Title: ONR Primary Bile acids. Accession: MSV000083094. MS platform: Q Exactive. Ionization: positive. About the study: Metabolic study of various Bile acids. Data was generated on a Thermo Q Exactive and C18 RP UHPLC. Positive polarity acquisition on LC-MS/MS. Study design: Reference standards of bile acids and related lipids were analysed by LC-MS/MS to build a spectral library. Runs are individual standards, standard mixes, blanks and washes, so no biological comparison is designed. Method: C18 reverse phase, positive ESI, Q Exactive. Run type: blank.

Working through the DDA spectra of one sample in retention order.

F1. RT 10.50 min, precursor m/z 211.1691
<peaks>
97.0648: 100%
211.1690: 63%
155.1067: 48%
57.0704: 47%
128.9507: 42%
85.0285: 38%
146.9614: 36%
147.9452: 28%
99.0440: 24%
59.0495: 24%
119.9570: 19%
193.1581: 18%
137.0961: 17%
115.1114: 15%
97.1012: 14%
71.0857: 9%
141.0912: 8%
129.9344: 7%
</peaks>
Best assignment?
Likely formula C13H22O2 ([M+H]+, ion C13H23O2+).
Peaks: 57.0704 = C4H9+ | 59.0495 = C3H7O+ | 71.0857 = C5H11+ | 85.0285 = C4H5O2+ | 97.0648 = C6H9O+ | 97.1012 = C7H13+ | 99.0440 = C5H7O2+ | 115.1114 = C7H15O+ (C6H8O lost) | 137.0961 = C9H13O+ (C4H10O lost) | 141.0912 = C8H13O2+ (C5H10 lost) | 155.1067 = C9H15O2+ (C4H8 lost) | 193.1581 = C13H21O+ (H2O lost) | 211.1690 = precursor

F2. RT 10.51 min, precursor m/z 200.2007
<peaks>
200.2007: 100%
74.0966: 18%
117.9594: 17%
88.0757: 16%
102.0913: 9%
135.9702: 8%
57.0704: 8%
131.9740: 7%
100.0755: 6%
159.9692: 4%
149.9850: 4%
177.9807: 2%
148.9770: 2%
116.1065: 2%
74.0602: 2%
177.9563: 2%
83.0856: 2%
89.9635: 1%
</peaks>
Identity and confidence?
Likely formula C12H25NO ([M+H]+, ion C12H26NO+).
Structure candidates for C12H25NO [M+H]+, most likely first: N,N-diethyloctanamide, CCCCCCCC(=O)N(CC)CC (0.09) | Dodecanamide, CCCCCCCCCCCC(N)=O (0.07) | other (0.84)
Peaks: 57.0704 = C4H9+ | 74.0602 = C3H8NO+ | 74.0966 = C4H12N+ | 83.0856 = C6H11+ | 88.0757 = C4H10NO+ | 100.0755 = C5H10NO+ | 102.0913 = C5H12NO+ (C7H14 lost) | 116.1065 = C6H14NO+ (C6H12 lost) | 200.2007 = precursor

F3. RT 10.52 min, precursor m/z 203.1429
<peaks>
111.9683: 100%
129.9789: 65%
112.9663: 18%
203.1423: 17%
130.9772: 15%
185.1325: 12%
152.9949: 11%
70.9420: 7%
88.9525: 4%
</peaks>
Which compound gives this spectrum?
Not annotated.

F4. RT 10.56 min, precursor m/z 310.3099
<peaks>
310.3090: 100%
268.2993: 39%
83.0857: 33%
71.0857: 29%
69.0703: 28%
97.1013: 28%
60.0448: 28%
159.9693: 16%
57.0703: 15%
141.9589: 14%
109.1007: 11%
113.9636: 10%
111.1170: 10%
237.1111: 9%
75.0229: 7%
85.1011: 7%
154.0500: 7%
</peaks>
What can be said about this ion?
Composition C20H40NO+; not identified further.
Structure candidates for C20H39NO [M+H]+, most likely first: N-[(Z)-octadec-9-enyl]acetamide, CCCCCCCCC=CCCCCCCCCNC(C)=O (0.30) | other (0.70)
Peaks: 57.0703 = C4H9+ | 60.0448 = C2H6NO+ | 69.0703 = C5H9+ | 71.0857 = C5H11+ | 83.0857 = C6H11+ | 85.1011 = C6H13+ | 97.1013 = C7H13+ | 109.1007 = C8H13+ | 111.1170 = C8H15+ | 268.2993 = C18H38N+ (C2H2O lost) | 310.3090 = precursor

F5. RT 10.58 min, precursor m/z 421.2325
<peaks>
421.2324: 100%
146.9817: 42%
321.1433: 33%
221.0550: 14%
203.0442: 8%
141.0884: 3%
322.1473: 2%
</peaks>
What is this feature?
Likely formula C18H39O7P ([M+Na]+, ion C18H39NaO7P+). Class: Organic phosphoric acids and derivatives.
Peaks: 141.0884 = C6H14NaO2+ | 146.9817 = C2H5NaO4P+ | 203.0442 = C6H13NaO4P+ | 221.0550 = C6H15NaO5P+ | 321.1433 = C12H27NaO6P+ | 421.2324 = precursor

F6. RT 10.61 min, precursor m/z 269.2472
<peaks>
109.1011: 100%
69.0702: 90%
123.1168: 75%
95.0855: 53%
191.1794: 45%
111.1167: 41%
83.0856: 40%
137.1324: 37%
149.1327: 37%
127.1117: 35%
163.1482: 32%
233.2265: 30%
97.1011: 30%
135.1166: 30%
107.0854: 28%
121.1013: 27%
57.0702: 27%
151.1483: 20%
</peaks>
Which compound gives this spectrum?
Likely formula C17H32O2 ([M+H]+, ion C17H33O2+).
Structure candidates for C17H32O2 [M+H]+, most likely first: CC(O)CC1C(C)(O)CCC2C(C)(C)CCCC21C (0.16) | other (0.84)
Peaks: 57.0702 = C4H9+ | 69.0702 = C5H9+ | 83.0856 = C6H11+ | 95.0855 = C7H11+ | 97.1011 = C7H13+ | 107.0854 = C8H11+ | 109.1011 = C8H13+ | 111.1167 = C8H15+ | 121.1013 = C9H13+ | 123.1168 = C9H15+ | 127.1117 = C8H15O+ | 135.1166 = C10H15+ | 137.1324 = C10H17+ | 151.1483 = C11H19+ | 191.1794 = C14H23+ (C3H10O2 lost) | 233.2265 = C17H29+ (2 H2O lost)

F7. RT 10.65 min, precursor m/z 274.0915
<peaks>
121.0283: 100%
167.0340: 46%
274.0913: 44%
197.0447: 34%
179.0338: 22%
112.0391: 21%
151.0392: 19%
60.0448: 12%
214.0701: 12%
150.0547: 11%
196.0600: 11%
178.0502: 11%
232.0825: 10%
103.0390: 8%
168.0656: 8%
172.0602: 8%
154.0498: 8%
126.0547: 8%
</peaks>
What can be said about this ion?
Composition C11H16NO7+; not identified further.
Peaks: 60.0448 = C2H6NO+ | 103.0390 = C4H7O3+ | 112.0391 = C5H6NO2+ | 121.0283 = C7H5O2+ | 126.0547 = C6H8NO2+ | 150.0547 = C8H8NO2+ | 151.0392 = C8H7O3+ | 154.0498 = C7H8NO3+ | 167.0340 = C8H7O4+ | 168.0656 = C8H10NO3+ | 172.0602 = C7H10NO4+ | 178.0502 = C9H8NO3+ (C2H8O4 lost) | 179.0338 = C9H7O4+ (C2H9NO3 lost) | 196.0600 = C9H10NO4+ (C2H6O3 lost) | 197.0447 = C9H9O5+ (C2H7NO2 lost) | 214.0701 = C9H12NO5+ (C2H4O2 lost) | 232.0825 = C9H14NO6+ (C2H2O lost) | 274.0913 = precursor

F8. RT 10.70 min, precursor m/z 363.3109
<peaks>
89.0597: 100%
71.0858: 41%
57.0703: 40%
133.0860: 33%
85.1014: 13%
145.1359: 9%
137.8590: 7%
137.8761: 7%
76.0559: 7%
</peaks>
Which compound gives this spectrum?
[M+H]+ of C20H42O5: 3,6,9,12-Tetraoxatetracosan-1-ol, CCCCCCCCCCCCOCCOCCOCCOCCO, or an isomer much like it. Class: Organooxygen compounds.
Structure candidates for C20H42O5 [M+H]+, most likely first: 3,6,9,12-Tetraoxatetracosan-1-ol, CCCCCCCCCCCCOCCOCCOCCOCCO (0.45) | other (0.55)
Peaks: 57.0703 = C4H9+ | 71.0858 = C5H11+ | 85.1014 = C6H13+

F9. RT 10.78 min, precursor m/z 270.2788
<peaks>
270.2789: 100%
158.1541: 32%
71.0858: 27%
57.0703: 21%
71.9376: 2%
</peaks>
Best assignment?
Likely formula C17H35NO ([M+H]+, ion C17H36NO+).
Structure candidates for C17H35NO [M+H]+, most likely first: N,N-bis(2-ethylhexyl)formamide, CCCCC(CC)CN(C=O)CC(CC)CCCC (0.15) | N,N-dioctylformamide, CCCCCCCCN(C=O)CCCCCCCC (0.06) | N-octylnonanamide, CCCCCCCCNC(=O)CCCCCCCC (0.04) | other (0.75)
Peaks: 57.0703 = C4H9+ | 71.0858 = C5H11+ | 158.1541 = C9H20NO+ | 270.2789 = precursor

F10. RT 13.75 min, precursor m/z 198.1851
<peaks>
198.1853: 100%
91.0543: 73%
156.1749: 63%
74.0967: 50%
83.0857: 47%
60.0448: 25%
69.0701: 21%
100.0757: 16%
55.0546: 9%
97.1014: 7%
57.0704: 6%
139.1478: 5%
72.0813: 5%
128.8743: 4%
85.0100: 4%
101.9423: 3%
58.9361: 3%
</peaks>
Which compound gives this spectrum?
Likely formula C12H23NO ([M+H]+, ion C12H24NO+).
Peaks: 55.0546 = C4H7+ | 57.0704 = C4H9+ | 60.0448 = C2H6NO+ | 69.0701 = C5H9+ | 72.0813 = C4H10N+ | 74.0967 = C4H12N+ | 83.0857 = C6H11+ | 91.0543 = C7H7+ | 97.1014 = C7H13+ | 100.0757 = C5H10NO+ (C7H14 lost) | 139.1478 = C10H19+ (C2H5NO lost) | 156.1749 = C10H22N+ (C2H2O lost) | 198.1853 = precursor

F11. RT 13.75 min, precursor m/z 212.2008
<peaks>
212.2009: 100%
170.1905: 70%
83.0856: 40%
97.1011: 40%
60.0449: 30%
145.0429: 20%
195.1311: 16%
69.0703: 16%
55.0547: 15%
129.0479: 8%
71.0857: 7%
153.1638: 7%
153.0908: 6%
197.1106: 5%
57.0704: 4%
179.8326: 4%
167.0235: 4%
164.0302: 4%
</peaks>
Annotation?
Composition C13H26NO+; not identified further.
Peaks: 55.0547 = C4H7+ | 57.0704 = C4H9+ | 60.0449 = C2H6NO+ | 69.0703 = C5H9+ | 71.0857 = C5H11+ | 83.0856 = C6H11+ | 97.1011 = C7H13+ | 153.1638 = C11H21+ (C2H5NO lost) | 170.1905 = C11H24N+ (C2H2O lost) | 212.2009 = precursor

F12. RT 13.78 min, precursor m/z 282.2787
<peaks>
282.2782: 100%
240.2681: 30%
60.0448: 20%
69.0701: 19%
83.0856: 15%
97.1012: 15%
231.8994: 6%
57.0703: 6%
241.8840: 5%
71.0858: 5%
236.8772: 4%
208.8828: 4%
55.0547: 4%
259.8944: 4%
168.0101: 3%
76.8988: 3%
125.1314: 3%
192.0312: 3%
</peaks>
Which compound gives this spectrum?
Composition C18H36NO+; not identified further.
Structure candidates, most likely first: N-[(E)-hexadec-2-enyl]acetamide, CCCCCCCCCCCCCC=CCNC(C)=O as [M+H]+ (0.26) | N-[(2S,3R)-3-hydroxyhexadecan-2-yl]acetamide, CCCCCCCCCCCCCC(O)C(C)NC(C)=O as [M+H-H2O]+ (0.08) | other (0.66)
Peaks: 55.0547 = C4H7+ | 57.0703 = C4H9+ | 60.0448 = C2H6NO+ | 69.0701 = C5H9+ | 71.0858 = C5H11+ | 83.0856 = C6H11+ | 97.1012 = C7H13+ | 240.2681 = C16H34N+ (C2H2O lost) | 282.2782 = precursor

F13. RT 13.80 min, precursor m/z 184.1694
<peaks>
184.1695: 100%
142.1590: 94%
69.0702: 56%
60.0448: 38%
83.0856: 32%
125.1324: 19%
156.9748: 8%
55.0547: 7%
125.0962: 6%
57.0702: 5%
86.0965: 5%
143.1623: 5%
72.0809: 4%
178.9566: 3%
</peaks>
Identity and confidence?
Composition C11H22NO+; not identified further.
Peaks: 55.0547 = C4H7+ | 57.0702 = C4H9+ | 60.0448 = C2H6NO+ | 69.0702 = C5H9+ | 72.0809 = C4H10N+ | 83.0856 = C6H11+ | 86.0965 = C5H12N+ (C6H10O lost) | 125.0962 = C8H13O+ (C3H9N lost) | 125.1324 = C9H17+ (C2H5NO lost) | 142.1590 = C9H20N+ (C2H2O lost) | 184.1695 = precursor

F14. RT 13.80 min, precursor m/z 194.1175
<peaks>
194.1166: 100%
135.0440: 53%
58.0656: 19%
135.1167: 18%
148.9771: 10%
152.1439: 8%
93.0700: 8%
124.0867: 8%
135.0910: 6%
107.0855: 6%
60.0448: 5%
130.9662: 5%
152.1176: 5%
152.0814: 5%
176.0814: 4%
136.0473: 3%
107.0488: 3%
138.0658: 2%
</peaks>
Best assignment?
Composition C11H16NO2+; not identified further.
Structure candidates for C11H16NO2 [M]+, most likely first: (4-carboxyphenyl)methyl-trimethylazanium, C[N+](C)(C)Cc1ccc(C(=O)O)cc1 (0.21) | other (0.79)
Peaks: 58.0656 = C3H8N+ | 60.0448 = C2H6NO+ | 93.0700 = C7H9+ | 107.0488 = C7H7O+ (C4H9NO lost) | 107.0855 = C8H11+ (C3H5NO2 lost) | 135.0440 = C8H7O2+ (C3H9N lost) | 135.1167 = C10H15+ (CHNO2 lost) | 194.1166 = precursor

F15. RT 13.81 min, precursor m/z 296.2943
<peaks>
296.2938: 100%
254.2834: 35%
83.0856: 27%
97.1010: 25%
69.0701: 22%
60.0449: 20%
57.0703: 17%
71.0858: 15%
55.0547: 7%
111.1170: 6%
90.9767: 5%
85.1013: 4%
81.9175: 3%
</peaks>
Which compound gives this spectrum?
Composition C19H38NO+; not identified further.
Peaks: 55.0547 = C4H7+ | 57.0703 = C4H9+ | 60.0449 = C2H6NO+ | 69.0701 = C5H9+ | 71.0858 = C5H11+ | 83.0856 = C6H11+ | 85.1013 = C6H13+ | 97.1010 = C7H13+ | 111.1170 = C8H15+ | 254.2834 = C17H36N+ (C2H2O lost) | 296.2938 = precursor

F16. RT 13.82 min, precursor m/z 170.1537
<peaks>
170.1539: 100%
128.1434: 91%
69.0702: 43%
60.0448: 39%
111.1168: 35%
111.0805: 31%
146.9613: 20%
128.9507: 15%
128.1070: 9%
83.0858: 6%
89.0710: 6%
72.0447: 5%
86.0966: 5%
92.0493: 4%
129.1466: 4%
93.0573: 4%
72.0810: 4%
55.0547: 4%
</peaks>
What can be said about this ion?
Composition C10H20NO+; not identified further.
Peaks: 60.0448 = C2H6NO+ | 69.0702 = C5H9+ | 72.0447 = C3H6NO+ (C7H14 lost) | 72.0810 = C4H10N+ (C6H10O lost) | 83.0858 = C6H11+ (C4H9NO lost) | 86.0966 = C5H12N+ (C5H8O lost) | 111.0805 = C7H11O+ (C3H9N lost) | 111.1168 = C8H15+ (C2H5NO lost) | 128.1070 = C7H14NO+ (C3H6 lost) | 128.1434 = C8H18N+ (C2H2O lost) | 170.1539 = precursor

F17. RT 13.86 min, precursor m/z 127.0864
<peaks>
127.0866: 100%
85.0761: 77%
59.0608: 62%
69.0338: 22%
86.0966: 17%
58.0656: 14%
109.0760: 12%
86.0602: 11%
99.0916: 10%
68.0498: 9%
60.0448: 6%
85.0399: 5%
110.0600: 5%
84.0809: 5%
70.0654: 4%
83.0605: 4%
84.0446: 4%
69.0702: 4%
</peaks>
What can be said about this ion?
Composition C6H11N2O+; not identified further.
Peaks: 58.0656 = C3H8N+ (C3H3NO lost) | 59.0608 = C2H7N2+ (C4H4O lost) | 60.0448 = C2H6NO+ (C4H5N lost) | 68.0498 = C4H6N+ (C2H5NO lost) | 69.0338 = C4H5O+ (C2H6N2 lost) | 69.0702 = C5H9+ (CH2N2O lost) | 70.0654 = C4H8N+ (C2H3NO lost) | 83.0605 = C4H7N2+ (C2H4O lost) | 84.0446 = C4H6NO+ (C2H5N lost) | 84.0809 = C5H10N+ (HNCO lost) | 85.0399 = C3H5N2O+ (C3H6 lost) | 85.0761 = C4H9N2+ (C2H2O lost) | 86.0602 = C4H8NO+ (C2H3N lost) | 99.0916 = C5H11N2+ (CO lost) | 109.0760 = C6H9N2+ (H2O lost) | 110.0600 = C6H8NO+ (NH3 lost) | 127.0866 = precursor

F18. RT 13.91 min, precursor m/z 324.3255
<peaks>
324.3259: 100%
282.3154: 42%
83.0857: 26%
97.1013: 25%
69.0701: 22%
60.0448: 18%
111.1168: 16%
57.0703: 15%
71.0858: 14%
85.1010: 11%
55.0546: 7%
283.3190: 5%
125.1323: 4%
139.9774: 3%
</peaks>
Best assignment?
Composition C21H42NO+; not identified further.
Peaks: 55.0546 = C4H7+ | 57.0703 = C4H9+ | 60.0448 = C2H6NO+ | 69.0701 = C5H9+ | 71.0858 = C5H11+ | 83.0857 = C6H11+ | 85.1010 = C6H13+ | 97.1013 = C7H13+ | 111.1168 = C8H15+ | 125.1323 = C9H17+ | 282.3154 = C19H40N+ (C2H2O lost) | 324.3259 = precursor

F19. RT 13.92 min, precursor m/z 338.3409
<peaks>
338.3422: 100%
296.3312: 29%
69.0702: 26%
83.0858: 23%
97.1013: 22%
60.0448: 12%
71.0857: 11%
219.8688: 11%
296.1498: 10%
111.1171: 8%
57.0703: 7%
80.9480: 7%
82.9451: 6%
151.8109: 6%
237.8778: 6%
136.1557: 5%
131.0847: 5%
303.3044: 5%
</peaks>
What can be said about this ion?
Composition C22H44NO+; not identified further.
Peaks: 57.0703 = C4H9+ | 60.0448 = C2H6NO+ | 69.0702 = C5H9+ | 71.0857 = C5H11+ | 83.0858 = C6H11+ | 97.1013 = C7H13+ | 111.1171 = C8H15+ | 296.3312 = C20H42N+ (C2H2O lost) | 303.3044 = C22H39+ (H2O + NH3 lost) | 338.3422 = precursor
